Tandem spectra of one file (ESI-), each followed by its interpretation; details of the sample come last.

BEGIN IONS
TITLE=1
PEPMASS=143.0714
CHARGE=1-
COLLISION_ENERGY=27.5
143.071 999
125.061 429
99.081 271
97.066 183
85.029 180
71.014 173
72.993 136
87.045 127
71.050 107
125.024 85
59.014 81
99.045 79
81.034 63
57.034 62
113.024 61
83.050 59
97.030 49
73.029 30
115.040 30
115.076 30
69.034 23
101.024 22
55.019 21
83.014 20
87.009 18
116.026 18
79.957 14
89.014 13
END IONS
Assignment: Composition C7H11O3-; not identified further. Estimated probability 1.00.
Peak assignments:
  55.019 C3H3O- loss of C4H8O2
  57.034 C3H5O- loss of C4H6O2
  59.014 C2H3O2- loss of C5H8O
  69.034 C4H5O- loss of C3H6O2
  71.014 C3H3O2- loss of C4H8O
  71.050 C4H7O- loss of C3H4O2
  72.993 C2HO3- loss of C5H10
  73.029 C3H5O2- loss of C4H6O
  81.034 C5H5O- loss of C2H6O2
  83.014 C4H3O2- loss of C3H8O
  83.050 C5H7O- loss of C2H4O2
  85.029 C4H5O2- loss of C3H6O
  87.009 C3H3O3- loss of C4H8
  87.045 C4H7O2- loss of C3H4O
  97.030 C5H5O2- loss of C2H6O
  97.066 C6H9O- loss of CH2O2
  99.045 C5H7O2- loss of C2H4O
  99.081 C6H11O- loss of CO2
  101.024 C4H5O3- loss of C3H6
  113.024 C5H5O3- loss of C2H6
  115.040 C5H7O3- loss of C2H4
  115.076 C6H11O2- loss of CO
  125.061 C7H9O2- loss of H2O
  143.071 C7H11O3- precursor

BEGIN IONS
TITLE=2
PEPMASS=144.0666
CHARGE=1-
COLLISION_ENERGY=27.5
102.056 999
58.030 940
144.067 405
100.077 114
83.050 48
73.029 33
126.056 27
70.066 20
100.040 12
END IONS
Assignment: Composition C6H10NO3-; not identified further. Class: Carboxylic acids and derivatives. Estimated probability 1.00.
Peak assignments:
  58.030 C2H4NO- loss of C4H6O2
  83.050 C5H7O- loss of CH3NO2
  100.077 C5H10NO- loss of CO2
  102.056 C4H8NO2- loss of C2H2O
  144.067 C6H10NO3- precursor

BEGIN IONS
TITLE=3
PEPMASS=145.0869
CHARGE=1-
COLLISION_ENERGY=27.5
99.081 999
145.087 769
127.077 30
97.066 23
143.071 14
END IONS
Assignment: Composition C7H13O3-; not identified further. Estimated probability 1.00.
Peak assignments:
  99.081 C6H11O- loss of CH2O2
  145.087 C7H13O3- precursor

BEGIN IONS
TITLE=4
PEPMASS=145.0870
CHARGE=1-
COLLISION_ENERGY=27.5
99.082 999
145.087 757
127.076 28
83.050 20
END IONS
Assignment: Composition C7H13O3-; not identified further. Estimated probability 1.00.
Peak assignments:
  99.082 C6H11O- loss of CH2O2
  145.087 C7H13O3- precursor

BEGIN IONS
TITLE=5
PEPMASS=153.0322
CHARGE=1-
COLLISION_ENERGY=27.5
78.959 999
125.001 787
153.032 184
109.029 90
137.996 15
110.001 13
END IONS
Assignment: Likely formula C4H11O4P ([M-H]-, ion C4H10O4P-). Estimated probability 0.98.
Peak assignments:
  78.959 O3P- loss of C4H10O
  125.001 C2H6O4P- loss of C2H4
  153.032 C4H10O4P- precursor
Candidates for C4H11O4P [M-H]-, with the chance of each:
  Diethyl hydrogen phosphate, CCOP(=O)(O)OCC 0.22
  other 0.78

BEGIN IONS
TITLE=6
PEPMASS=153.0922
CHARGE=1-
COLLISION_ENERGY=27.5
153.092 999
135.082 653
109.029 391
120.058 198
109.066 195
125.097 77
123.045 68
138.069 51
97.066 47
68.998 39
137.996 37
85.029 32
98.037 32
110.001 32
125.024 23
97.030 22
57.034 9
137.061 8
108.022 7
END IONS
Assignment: Composition C9H13O2-; not identified further. Estimated probability 0.99.
Peak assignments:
  68.998 C3HO2- loss of C6H12
  85.029 C4H5O2- loss of C5H8
  97.066 C6H9O- loss of C3H4O
  109.029 C6H5O2- loss of C3H8
  109.066 C7H9O- loss of C2H4O
  120.058 C8H8O-•
  123.045 C7H7O2- loss of C2H6
  125.097 C8H13O- loss of CO
  135.082 C9H11O- loss of H2O
  153.092 C9H13O2- precursor

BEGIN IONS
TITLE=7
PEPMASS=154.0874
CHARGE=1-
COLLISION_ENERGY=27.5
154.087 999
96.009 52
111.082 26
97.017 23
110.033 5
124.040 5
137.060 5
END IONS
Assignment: Likely formula C8H13NO2 ([M-H]-, ion C8H12NO2-). Estimated probability 0.99.
Peak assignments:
  96.009 C4H2NO2- loss of C4H10
  97.017 C4H3NO2-•
  111.082 C7H11O- loss of HNCO
  124.040 C6H6NO2- loss of C2H6
  137.060 C8H9O2- loss of NH3
  154.087 C8H12NO2- precursor
Candidates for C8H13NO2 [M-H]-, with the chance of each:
  3-butan-2-ylpyrrolidine-2,5-dione, CCC(C)C1CC(=O)NC1=O 0.41
  3-hydroxy-2-(2-methylpropyl)-1,2-dihydropyrrol-5-one, CC(C)CC1NC(=O)C=C1O 0.04
  other 0.55

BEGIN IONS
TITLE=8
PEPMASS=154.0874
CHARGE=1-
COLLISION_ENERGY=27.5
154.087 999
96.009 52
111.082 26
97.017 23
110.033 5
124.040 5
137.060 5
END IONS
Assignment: Likely formula C8H13NO2 ([M-H]-, ion C8H12NO2-). Estimated probability 0.99.
Peak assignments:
  96.009 C4H2NO2- loss of C4H10
  97.017 C4H3NO2-•
  111.082 C7H11O- loss of HNCO
  124.040 C6H6NO2- loss of C2H6
  137.060 C8H9O2- loss of NH3
  154.087 C8H12NO2- precursor
Candidates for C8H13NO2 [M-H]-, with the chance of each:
  3-butan-2-ylpyrrolidine-2,5-dione, CCC(C)C1CC(=O)NC1=O 0.41
  3-hydroxy-2-(2-methylpropyl)-1,2-dihydropyrrol-5-one, CC(C)CC1NC(=O)C=C1O 0.04
  other 0.55

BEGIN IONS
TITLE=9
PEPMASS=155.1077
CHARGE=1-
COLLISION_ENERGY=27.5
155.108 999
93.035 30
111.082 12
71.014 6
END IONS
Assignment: Likely formula C9H16O2 ([M-H]-, ion C9H15O2-). Estimated probability 0.91.
Peak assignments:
  71.014 C3H3O2- loss of C6H12
  93.035 C6H5O- loss of C3H10O
  111.082 C7H11O- loss of C2H4O
  155.108 C9H15O2- precursor

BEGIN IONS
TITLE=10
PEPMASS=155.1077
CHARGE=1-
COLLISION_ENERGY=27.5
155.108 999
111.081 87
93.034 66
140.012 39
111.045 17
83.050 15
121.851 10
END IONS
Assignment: Likely formula C9H16O2 ([M-H]-, ion C9H15O2-). Estimated probability 0.93.
Peak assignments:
  83.050 C5H7O- loss of C4H8O
  93.034 C6H5O- loss of C3H10O
  111.045 C6H7O2- loss of C3H8
  111.081 C7H11O- loss of C2H4O
  155.108 C9H15O2- precursor

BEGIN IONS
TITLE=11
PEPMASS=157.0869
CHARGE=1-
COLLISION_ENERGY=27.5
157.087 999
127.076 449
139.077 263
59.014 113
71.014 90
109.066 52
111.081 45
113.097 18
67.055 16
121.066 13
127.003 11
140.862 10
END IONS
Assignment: Composition C8H13O3-; not identified further. Estimated probability 1.00.
Peak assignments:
  59.014 C2H3O2- loss of C6H10O
  71.014 C3H3O2- loss of C5H10O
  109.066 C7H9O- loss of CH4O2
  111.081 C7H11O- loss of CH2O2
  113.097 C7H13O- loss of CO2
  127.076 C7H11O2- loss of CH2O
  139.077 C8H11O2- loss of H2O
  157.087 C8H13O3- precursor

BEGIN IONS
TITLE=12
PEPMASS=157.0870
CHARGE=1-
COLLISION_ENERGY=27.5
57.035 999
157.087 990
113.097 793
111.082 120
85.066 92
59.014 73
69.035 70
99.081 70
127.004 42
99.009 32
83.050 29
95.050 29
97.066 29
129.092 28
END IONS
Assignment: Composition C8H13O3-; not identified further. Estimated probability 1.00.
Peak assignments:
  57.035 C3H5O- loss of C5H8O2
  59.014 C2H3O2- loss of C6H10O
  69.035 C4H5O- loss of C4H8O2
  85.066 C5H9O- loss of C3H4O2
  99.081 C6H11O- loss of C2H2O2
  111.082 C7H11O- loss of CH2O2
  113.097 C7H13O- loss of CO2
  157.087 C8H13O3- precursor

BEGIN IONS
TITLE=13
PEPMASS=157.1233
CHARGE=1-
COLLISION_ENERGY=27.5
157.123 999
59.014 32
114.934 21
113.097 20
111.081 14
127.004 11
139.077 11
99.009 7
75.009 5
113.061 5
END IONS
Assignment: Composition C9H17O2-; not identified further. Estimated probability 1.00.
Peak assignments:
  59.014 C2H3O2- loss of C7H14
  111.081 C7H11O- loss of C2H6O
  113.061 C6H9O2- loss of C3H8
  113.097 C7H13O- loss of C2H4O
  157.123 C9H17O2- precursor

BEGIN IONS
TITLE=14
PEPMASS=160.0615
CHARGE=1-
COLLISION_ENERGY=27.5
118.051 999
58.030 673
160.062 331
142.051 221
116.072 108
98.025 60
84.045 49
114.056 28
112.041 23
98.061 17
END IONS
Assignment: Likely formula C6H11NO4 ([M-H]-, ion C6H10NO4-). Estimated probability 0.99.
Peak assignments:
  58.030 C2H4NO- loss of C4H6O3
  84.045 C4H6NO- loss of C2H4O3
  98.025 C4H4NO2- loss of C2H6O2
  116.072 C5H10NO2- loss of CO2
  118.051 C4H8NO3- loss of C2H2O
  142.051 C6H8NO3- loss of H2O
  160.062 C6H10NO4- precursor
Candidates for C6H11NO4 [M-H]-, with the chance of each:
  2-acetamido-4-hydroxybutanoic acid, CC(=O)NC(CCO)C(=O)O 0.25
  other 0.75

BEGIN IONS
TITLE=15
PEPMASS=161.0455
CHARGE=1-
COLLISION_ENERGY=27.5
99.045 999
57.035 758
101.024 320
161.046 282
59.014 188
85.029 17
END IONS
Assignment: Composition C6H9O5-; not identified further. Class: Fatty Acyls. Estimated probability 1.00.
Peak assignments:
  57.035 C3H5O- loss of C3H4O4
  59.014 C2H3O2- loss of C4H6O3
  99.045 C5H7O2- loss of CH2O3
  101.024 C4H5O3- loss of C2H4O2
  161.046 C6H9O5- precursor

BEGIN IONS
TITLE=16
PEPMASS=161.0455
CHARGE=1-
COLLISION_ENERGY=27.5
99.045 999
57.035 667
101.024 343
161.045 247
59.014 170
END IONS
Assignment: Composition C6H9O5-; not identified further. Class: Fatty Acyls. Estimated probability 1.00.
Peak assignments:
  57.035 C3H5O- loss of C3H4O4
  59.014 C2H3O2- loss of C4H6O3
  99.045 C5H7O2- loss of CH2O3
  101.024 C4H5O3- loss of C2H4O2
  161.045 C6H9O5- precursor

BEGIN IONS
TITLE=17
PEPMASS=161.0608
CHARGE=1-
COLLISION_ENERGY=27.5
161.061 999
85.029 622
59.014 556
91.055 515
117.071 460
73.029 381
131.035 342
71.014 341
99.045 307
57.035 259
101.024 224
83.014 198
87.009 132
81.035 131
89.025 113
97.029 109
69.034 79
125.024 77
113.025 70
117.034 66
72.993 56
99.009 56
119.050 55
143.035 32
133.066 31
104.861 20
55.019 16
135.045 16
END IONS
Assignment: Likely formula C10H10O2 ([M-H]-, ion C10H9O2-). Estimated probability 0.98.
Peak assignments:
  57.035 C3H5O- loss of C7H4O
  59.014 C2H3O2- loss of C8H6
  69.034 C4H5O- loss of C6H4O
  71.014 C3H3O2- loss of C7H6
  73.029 C3H5O2- loss of C7H4
  81.035 C5H5O- loss of C5H4O
  83.014 C4H3O2- loss of C6H6
  85.029 C4H5O2- loss of C6H4
  91.055 C7H7- loss of C3H2O2
  97.029 C5H5O2- loss of C5H4
  117.034 C8H5O- loss of C2H4O
  117.071 C9H9- loss of CO2
  119.050 C8H7O- loss of C2H2O
  133.066 C9H9O- loss of CO
  161.061 C10H9O2- precursor

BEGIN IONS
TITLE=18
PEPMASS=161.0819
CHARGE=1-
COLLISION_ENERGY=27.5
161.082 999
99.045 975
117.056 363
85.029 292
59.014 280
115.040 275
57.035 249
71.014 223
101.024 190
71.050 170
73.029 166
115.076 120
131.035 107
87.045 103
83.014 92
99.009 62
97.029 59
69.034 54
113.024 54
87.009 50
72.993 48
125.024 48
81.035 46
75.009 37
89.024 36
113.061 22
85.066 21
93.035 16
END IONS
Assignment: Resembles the [M-H]- spectrum of 1,5-anhydro-glucitol (OCC1OCC(O)C(O)C1O, m/z 163.0612); the precursor differs by +CH2 -O. Ion C7H13O4-, neutral C7H14O4. The formula is firmer than the structure.
Peak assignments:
  57.035 C3H5O- loss of C4H8O3
  59.014 C2H3O2- loss of C5H10O2
  69.034 C4H5O- loss of C3H8O3
  71.014 C3H3O2- loss of C4H10O2
  71.050 C4H7O- loss of C3H6O3
  73.029 C3H5O2- loss of C4H8O2
  81.035 C5H5O- loss of C2H8O3
  83.014 C4H3O2- loss of C3H10O2
  85.029 C4H5O2- loss of C3H8O2
  87.045 C4H7O2- loss of C3H6O2
  89.024 C3H5O3- loss of C4H8O
  93.035 C6H5O- loss of CH8O3
  97.029 C5H5O2- loss of C2H8O2
  99.009 C4H3O3- loss of C3H10O
  99.045 C5H7O2- loss of C2H6O2
  101.024 C4H5O3- loss of C3H8O
  113.024 C5H5O3- loss of C2H8O
  113.061 C6H9O2- loss of CH4O2
  115.040 C5H7O3- loss of C2H6O
  131.035 C5H7O4- loss of C2H6
  161.082 C7H13O4- precursor

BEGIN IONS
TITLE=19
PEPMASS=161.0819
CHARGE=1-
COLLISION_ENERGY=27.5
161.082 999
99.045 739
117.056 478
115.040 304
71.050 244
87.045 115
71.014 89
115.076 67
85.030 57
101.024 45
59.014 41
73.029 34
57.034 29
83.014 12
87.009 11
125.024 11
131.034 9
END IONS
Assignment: Composition C7H13O4-; not identified further. Estimated probability 1.00.
Peak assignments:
  59.014 C2H3O2- loss of C5H10O2
  71.014 C3H3O2- loss of C4H10O2
  71.050 C4H7O- loss of C3H6O3
  73.029 C3H5O2- loss of C4H8O2
  85.030 C4H5O2- loss of C3H8O2
  87.045 C4H7O2- loss of C3H6O2
  99.045 C5H7O2- loss of C2H6O2
  101.024 C4H5O3- loss of C3H8O
  115.040 C5H7O3- loss of C2H6O
  115.076 C6H11O2- loss of CH2O2
  117.056 C5H9O3- loss of C2H4O
  161.082 C7H13O4- precursor

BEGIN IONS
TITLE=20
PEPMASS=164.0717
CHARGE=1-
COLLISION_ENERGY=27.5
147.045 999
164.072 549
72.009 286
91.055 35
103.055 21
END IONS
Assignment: C9H11NO2, seen as [M-H]-; assigned to Phenylalanine, NC(Cc1ccccc1)C(=O)O. Class: Carboxylic acids and derivatives. Estimated probability 0.97.
Peak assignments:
  72.009 C2H2NO2- loss of C7H8
  147.045 C9H7O2- loss of NH3
  164.072 C9H10NO2- precursor
Candidates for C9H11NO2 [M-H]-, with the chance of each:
  Phenylalanine, NC(Cc1ccccc1)C(=O)O 0.97
  other 0.03

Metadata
Source given for the study: Astragalus membranaceus
Mass spectrometer: Q Exactive
Data set: Reference metabolome of Astragalus membranaceus, several tissues, redundant spectra removed
